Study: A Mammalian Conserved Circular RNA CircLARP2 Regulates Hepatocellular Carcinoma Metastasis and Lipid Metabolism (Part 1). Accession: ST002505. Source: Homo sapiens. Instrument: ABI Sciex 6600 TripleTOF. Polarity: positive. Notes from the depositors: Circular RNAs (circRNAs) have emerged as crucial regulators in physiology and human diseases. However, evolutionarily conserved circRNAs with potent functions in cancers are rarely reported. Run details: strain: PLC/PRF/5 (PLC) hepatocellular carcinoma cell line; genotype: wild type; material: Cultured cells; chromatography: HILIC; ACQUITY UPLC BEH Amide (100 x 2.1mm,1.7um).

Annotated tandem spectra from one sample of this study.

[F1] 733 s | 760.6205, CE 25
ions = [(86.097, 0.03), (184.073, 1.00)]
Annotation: Lipid PC O-35:1 (C43H86NO7P, [M+H]+); chains and positions are not fixed.

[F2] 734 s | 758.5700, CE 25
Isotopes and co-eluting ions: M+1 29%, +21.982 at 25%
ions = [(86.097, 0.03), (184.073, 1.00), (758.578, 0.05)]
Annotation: Lipid PC 34:2 (C42H80NO8P, [M+H]+); chains and positions are not fixed.

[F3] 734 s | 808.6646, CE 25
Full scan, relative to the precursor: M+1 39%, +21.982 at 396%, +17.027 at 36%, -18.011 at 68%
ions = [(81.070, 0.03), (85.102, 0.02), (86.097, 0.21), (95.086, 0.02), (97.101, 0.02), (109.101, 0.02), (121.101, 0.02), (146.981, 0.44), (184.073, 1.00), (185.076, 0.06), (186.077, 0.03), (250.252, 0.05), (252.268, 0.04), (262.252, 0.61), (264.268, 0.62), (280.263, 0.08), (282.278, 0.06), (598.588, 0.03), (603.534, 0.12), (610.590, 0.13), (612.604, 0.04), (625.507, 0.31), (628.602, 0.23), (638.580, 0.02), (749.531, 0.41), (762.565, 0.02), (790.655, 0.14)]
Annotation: Peaks explained: 264.268 C18H34N+, 262.252 C18H32N+. [M+H]+ of HexCer 42:3;O2, C48H89NO8 (rule-based lipid annotation).

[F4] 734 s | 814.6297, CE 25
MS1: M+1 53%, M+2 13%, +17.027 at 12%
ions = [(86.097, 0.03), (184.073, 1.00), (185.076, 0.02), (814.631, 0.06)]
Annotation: C46H89NO8P+; most likely C46H88NO8P as [M+H]+. No structure assigned. Likely class: Glycerophospholipids.

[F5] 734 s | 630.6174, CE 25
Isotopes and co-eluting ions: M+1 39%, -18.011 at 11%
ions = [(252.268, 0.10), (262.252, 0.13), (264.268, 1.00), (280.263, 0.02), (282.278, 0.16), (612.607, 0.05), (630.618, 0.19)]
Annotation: Main product ions: 282.278 C18H36NO+, 264.268 C18H34N+. Composition C42H80NO2+; not identified further. Likely class: Sphingolipids.
